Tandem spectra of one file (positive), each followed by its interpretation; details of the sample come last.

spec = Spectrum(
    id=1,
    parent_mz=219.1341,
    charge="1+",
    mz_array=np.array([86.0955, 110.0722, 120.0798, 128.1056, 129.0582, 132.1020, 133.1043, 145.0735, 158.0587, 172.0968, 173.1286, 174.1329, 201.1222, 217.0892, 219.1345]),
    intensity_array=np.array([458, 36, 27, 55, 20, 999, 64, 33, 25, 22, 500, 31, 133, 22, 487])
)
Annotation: The precursor loses H2O (water) to 201.1222, CH2O2 (formic acid (or H2O + CO)) to 173.1286, C3H5NO2 (a serine residue) to 132.1020. Diagnostic: 86.0955 leucine/isoleucine immonium. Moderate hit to Serylleucine, C(C(C)C)C(NC(=O)C(N)CO)C(=O)O; C9H18N2O4 as [M+H]+. The formula is firmer than the structure. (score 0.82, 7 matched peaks). RT 0.5 min.

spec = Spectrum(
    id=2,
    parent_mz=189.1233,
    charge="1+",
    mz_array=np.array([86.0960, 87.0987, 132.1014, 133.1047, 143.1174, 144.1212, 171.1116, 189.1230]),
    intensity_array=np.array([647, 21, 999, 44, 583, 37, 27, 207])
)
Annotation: Fragment formulas: 143.1174 C7H15N2O+, 132.1014 C6H14NO2+, 86.0960 C5H12N+. Composition C8H17N2O3+; not identified further. Likely class: Carboxylic acids and derivatives. RT 0.6 min.

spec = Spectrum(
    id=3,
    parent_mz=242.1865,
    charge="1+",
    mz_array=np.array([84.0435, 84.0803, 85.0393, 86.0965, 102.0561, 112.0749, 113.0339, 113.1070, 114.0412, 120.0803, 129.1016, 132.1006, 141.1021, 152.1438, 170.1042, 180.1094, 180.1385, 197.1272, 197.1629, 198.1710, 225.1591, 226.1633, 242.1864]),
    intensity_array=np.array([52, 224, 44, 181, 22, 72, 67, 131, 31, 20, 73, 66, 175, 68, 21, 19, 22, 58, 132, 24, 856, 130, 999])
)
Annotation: Main product ions: 225.1591 C12H21N2O2+, 197.1629 C11H21N2O+, 141.1021 C7H13N2O+, 113.1070 C6H13N2+, 86.0965 C5H12N+, 84.0803 C5H10N+. Likely formula C12H23N3O2 ([M+H]+, ion C12H24N3O2+). RT 0.6 min.
Chance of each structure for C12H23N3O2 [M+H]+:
  3-(4-aminobutyl)-6-(2-methylpropyl)piperazine-2,5-dione, CC(C)CC1NC(=O)C(CCCCN)NC1=O 40%
  3-(4-aminobutyl)-6-[(2S)-butan-2-yl]piperazine-2,5-dione, CCC(C)C1NC(=O)C(CCCCN)NC1=O (in silico) 10%
  not listed 50%

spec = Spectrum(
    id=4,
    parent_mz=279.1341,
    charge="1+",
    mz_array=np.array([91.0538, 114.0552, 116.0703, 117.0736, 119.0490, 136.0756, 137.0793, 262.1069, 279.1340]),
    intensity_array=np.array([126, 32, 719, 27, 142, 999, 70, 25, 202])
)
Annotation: Fragments: 136.0756 C8H10NO+, 119.0490 C8H7O+, 116.0703 C5H10NO2+. Level 2: tyrosyl-proline | C14H18N2O4 | [M+H]+ | NC(Cc1ccc(O)cc1)C(=O)N1CCCC1C(=O)O. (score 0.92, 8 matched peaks). RT 0.7 min.

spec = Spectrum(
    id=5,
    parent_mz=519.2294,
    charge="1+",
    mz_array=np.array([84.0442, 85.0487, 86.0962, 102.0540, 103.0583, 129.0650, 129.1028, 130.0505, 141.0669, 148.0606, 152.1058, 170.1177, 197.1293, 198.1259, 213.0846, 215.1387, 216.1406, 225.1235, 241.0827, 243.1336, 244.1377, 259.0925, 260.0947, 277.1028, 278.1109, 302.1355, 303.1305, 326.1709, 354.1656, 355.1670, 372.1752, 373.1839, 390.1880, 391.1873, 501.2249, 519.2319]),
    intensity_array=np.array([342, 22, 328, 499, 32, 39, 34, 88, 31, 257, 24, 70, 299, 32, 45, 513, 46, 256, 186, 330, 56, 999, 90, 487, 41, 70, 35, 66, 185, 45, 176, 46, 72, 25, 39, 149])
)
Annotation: Peaks explained: 259.0925 C10H15N2O6+, 215.1387 C10H19N2O3+, 102.0540 C4H8NO2+. Likely formula C21H34N4O11 ([M+H]+, ion C21H35N4O11+). RT 0.7 min.
Chance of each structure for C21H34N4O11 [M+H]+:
  CC(C)CC(NC(=O)C(N)CCC(=O)O)C(=O)NC(CCC(=O)O)C(=O)NC(CCC(=O)O)C(=O)O (in silico) 15%
  not listed 85%

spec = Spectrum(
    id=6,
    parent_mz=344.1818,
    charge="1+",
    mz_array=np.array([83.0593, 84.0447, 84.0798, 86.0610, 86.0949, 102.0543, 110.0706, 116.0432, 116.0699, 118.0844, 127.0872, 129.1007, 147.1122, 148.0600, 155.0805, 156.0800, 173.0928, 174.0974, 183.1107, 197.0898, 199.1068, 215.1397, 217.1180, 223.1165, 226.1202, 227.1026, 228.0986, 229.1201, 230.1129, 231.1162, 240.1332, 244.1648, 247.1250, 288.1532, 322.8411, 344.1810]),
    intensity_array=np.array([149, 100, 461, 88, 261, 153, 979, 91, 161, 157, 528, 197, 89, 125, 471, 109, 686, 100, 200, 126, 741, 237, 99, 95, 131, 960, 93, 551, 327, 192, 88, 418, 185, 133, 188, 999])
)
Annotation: Fragment formulas: 227.1026 C10H15N2O4+, 110.0706 C5H8N3+. Likely formula C15H25N3O6 ([M+H]+, ion C15H26N3O6+). RT 0.7 min.

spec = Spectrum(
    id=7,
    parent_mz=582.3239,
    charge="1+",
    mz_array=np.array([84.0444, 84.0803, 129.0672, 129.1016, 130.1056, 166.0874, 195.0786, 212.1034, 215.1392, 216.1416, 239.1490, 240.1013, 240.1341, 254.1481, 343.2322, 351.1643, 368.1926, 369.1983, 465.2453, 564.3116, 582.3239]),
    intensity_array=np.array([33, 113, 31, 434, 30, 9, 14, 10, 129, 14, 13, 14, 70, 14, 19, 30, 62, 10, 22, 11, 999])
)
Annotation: Fragments: 215.1392 C10H19N2O3+, 129.1016 C6H13N2O+. Likely formula C26H43N7O8 ([M+H]+, ion C26H44N7O8+). Likely class: Polypeptides. RT 0.8 min.

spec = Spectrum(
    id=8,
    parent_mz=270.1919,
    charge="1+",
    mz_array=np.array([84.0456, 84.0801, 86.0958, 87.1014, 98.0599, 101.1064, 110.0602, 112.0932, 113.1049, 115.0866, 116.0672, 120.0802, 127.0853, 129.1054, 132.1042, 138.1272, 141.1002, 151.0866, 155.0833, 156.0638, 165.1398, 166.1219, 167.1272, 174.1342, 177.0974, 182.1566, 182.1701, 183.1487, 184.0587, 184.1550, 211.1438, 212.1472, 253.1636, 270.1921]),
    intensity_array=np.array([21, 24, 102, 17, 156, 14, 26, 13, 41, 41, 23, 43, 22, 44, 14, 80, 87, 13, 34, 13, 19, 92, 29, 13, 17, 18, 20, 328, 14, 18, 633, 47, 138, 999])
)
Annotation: Fragments: 253.1636 C12H21N4O2+, 211.1438 C11H19N2O2+, 183.1487 C10H19N2O+, 166.1219 C10H16NO+, 98.0599 C5H8NO+, 86.0958 C5H12N+. Likely formula C12H23N5O2 ([M+H]+, ion C12H24N5O2+). Likely class: Carboxylic acids and derivatives. RT 0.8 min.
Chance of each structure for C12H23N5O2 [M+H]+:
  cyclo(L-Leu-Arg), CC(C)CC1NC(=O)C(CCCNC(=N)N)NC1=O 44%
  CCC(C)C1NC(=O)C(CCCNC(=N)N)NC1=O (in silico) 7%
  not listed 49%

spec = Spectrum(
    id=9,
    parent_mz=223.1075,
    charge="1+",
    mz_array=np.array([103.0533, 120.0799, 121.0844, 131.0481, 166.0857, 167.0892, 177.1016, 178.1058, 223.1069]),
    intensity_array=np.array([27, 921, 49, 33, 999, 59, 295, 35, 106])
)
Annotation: Main product ions: 177.1016 C10H13N2O+, 166.0857 C9H12NO2+, 131.0481 C9H7O+, 103.0533 C8H7+. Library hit: Glycyl-L-phenylalanine; C11H14N2O3; [M+H]+; NCC(=O)NC(Cc1ccccc1)C(=O)O. Isomers are not excluded. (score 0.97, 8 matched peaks). RT 0.8 min.

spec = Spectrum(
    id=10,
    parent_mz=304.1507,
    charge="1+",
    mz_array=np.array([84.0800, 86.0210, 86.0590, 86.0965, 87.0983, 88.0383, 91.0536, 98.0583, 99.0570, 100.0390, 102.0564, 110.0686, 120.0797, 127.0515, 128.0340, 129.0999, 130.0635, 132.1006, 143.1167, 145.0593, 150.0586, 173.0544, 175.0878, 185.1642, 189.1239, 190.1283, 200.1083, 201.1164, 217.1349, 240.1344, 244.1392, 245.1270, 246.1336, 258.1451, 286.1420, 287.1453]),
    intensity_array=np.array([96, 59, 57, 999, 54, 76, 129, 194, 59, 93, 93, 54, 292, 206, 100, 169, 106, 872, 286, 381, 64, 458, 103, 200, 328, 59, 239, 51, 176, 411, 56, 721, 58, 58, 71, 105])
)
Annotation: Peaks explained: 173.0544 C6H9N2O4+, 132.1006 C6H14NO2+, 86.0965 C5H12N+. Likely formula C12H21N3O6 ([M+H]+, ion C12H22N3O6+). RT 0.8 min.
Chance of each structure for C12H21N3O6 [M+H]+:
  Asp-Gly-Leu, CC(C)CC(NC(=O)CNC(=O)C(N)CC(=O)O)C(=O)O 16%
  Asp-Gly-Ile, CCC(C)C(NC(=O)CNC(=O)C(N)CC(=O)O)C(=O)O 9%
  not listed 75%

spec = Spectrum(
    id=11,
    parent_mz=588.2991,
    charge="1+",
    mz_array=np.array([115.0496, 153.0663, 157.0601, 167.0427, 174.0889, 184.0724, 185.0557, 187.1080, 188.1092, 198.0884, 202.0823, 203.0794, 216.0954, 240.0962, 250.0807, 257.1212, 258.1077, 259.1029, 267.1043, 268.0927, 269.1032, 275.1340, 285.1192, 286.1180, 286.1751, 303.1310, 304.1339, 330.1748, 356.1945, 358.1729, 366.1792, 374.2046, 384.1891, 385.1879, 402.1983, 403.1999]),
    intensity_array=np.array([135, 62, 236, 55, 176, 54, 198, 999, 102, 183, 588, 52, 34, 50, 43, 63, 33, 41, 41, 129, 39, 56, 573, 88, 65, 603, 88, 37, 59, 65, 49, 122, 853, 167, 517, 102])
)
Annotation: Likely formula C24H41N7O10 ([M+H]+, ion C24H42N7O10+). Likely class: Carboxylic acids and derivatives. RT 0.8 min.

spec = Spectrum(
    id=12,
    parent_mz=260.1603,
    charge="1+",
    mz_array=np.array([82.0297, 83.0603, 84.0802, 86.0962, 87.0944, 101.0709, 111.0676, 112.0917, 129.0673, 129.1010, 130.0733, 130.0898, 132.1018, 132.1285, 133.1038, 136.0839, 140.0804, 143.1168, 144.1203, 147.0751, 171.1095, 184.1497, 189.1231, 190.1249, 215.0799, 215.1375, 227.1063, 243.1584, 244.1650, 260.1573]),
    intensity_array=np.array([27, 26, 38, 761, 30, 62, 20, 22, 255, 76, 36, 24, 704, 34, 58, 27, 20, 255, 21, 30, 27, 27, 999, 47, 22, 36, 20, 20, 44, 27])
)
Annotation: Main product ions: 189.1231 C8H17N2O3+, 132.1018 C6H14NO2+, 86.0962 C5H12N+. Likely formula C11H21N3O4 ([M+H]+, ion C11H22N3O4+). RT 0.8 min.
Chance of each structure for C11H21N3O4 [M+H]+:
  Ala-Gly-Leu, CC(C)CC(NC(=O)CNC(=O)C(C)N)C(=O)O 45%
  Ala-Gly-Ile, CCC(C)C(NC(=O)CNC(=O)C(C)N)C(=O)O 7%
  not listed 48%

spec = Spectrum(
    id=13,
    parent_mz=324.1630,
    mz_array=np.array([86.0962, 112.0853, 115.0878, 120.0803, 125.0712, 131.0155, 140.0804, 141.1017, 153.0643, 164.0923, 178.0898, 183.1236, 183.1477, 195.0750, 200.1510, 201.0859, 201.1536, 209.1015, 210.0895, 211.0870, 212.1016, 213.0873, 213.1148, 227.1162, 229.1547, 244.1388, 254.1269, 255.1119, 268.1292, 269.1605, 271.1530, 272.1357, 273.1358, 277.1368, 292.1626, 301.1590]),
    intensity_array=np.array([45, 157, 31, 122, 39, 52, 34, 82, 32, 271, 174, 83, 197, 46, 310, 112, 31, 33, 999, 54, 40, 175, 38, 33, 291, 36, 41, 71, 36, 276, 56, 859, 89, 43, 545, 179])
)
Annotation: Not annotated. RT 0.8 min.

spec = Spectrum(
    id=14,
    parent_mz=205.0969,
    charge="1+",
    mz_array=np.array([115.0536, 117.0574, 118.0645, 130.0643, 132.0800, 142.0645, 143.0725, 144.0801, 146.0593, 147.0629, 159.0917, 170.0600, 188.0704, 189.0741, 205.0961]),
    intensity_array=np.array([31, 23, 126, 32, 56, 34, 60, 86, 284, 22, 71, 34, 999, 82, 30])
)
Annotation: Neutral losses: H3N (ammonia) to 188.0704. Putatively Tryptophan (C11H12N2O2, [M+H]+): c12ccccc1[nH]cc2CC(N)C(=O)O The spectrum does not separate it from O=C(O)CNCc1c[nH]c2ccccc12. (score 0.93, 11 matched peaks). RT 0.9 min.

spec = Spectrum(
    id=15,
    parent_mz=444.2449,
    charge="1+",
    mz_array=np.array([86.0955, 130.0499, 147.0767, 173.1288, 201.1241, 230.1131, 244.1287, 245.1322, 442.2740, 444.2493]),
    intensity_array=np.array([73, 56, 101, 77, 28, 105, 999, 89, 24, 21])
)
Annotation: Likely formula C19H33N5O7 ([M+H]+, ion C19H34N5O7+). RT 0.9 min.
Chance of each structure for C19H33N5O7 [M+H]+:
  CCC(C)C(NC(=O)C(N)CO)C(=O)N1CCCC1C(=O)NC(CCC(N)=O)C(=O)O (in silico) 13%
  CC(C)CC(NC(=O)C(N)CO)C(=O)N1CCCC1C(=O)NC(CCC(N)=O)C(=O)O (in silico) 6%
  not listed 81%

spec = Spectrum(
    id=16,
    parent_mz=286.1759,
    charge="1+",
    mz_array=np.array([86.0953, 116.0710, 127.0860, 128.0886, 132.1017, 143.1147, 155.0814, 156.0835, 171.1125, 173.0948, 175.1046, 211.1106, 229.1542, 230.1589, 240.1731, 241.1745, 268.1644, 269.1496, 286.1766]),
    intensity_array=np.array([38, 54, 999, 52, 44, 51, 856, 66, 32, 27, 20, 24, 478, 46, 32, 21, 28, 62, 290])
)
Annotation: Fragments: 269.1496 C13H21N2O4+, 229.1542 C11H21N2O3+, 155.0814 C7H11N2O2+, 127.0860 C6H11N2O+. Composition C13H24N3O4+; not identified further. Likely class: Polypeptides. RT 0.9 min.

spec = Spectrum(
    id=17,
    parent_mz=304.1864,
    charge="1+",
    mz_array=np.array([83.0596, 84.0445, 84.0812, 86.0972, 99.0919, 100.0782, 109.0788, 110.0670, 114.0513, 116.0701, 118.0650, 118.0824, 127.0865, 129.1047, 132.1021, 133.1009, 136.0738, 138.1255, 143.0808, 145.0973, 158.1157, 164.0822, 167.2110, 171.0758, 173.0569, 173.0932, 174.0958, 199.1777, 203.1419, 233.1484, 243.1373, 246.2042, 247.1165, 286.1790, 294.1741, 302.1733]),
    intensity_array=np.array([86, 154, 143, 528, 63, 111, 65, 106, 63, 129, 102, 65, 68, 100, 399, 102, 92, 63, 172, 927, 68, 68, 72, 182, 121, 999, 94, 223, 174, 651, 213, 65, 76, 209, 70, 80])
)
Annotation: Main product ions: 233.1484 C10H21N2O4+, 145.0973 C6H13N2O2+, 86.0972 C5H12N+. Likely formula C13H25N3O5 ([M+H]+, ion C13H26N3O5+). RT 0.9 min.

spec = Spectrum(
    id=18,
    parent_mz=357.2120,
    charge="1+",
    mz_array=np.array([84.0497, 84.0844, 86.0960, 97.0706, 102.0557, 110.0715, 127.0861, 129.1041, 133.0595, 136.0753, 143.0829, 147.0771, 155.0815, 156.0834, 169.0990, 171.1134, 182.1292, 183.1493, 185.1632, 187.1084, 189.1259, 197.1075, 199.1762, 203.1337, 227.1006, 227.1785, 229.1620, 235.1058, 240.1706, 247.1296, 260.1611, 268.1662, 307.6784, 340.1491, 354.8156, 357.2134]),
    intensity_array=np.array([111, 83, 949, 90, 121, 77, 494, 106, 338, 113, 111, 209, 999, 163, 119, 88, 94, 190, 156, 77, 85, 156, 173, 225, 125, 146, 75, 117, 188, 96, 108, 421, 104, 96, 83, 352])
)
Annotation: Main product ions: 155.0815 C7H11N2O2+, 86.0960 C5H12N+. Likely formula C16H28N4O5 ([M+H]+, ion C16H29N4O5+). Likely class: Polypeptides. RT 1.0 min.
Chance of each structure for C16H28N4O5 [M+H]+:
  CC(C)CC(NC(=O)CNC(=O)C1CCCN1)C(=O)NC(C)C(=O)O (in silico) 12%
  CCC(C)C(NC(=O)CNC(=O)C1CCCN1)C(=O)NC(C)C(=O)O (in silico) 7%
  not listed 81%

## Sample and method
Source given for the study: Homo sapiens
MS platform: maXis
Study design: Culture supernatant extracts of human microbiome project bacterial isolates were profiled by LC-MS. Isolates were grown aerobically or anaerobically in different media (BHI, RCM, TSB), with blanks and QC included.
Extract: SPE, 100% methanol elution
Medium: brain heart infusion broth
Method: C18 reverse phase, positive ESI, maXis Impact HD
Material: culture supernatant
Setting: aerobic
Strain: Lactobacillus crispatus JV-V01
Title: HMP cultures full set
Tags: bacteria, cultures, gut
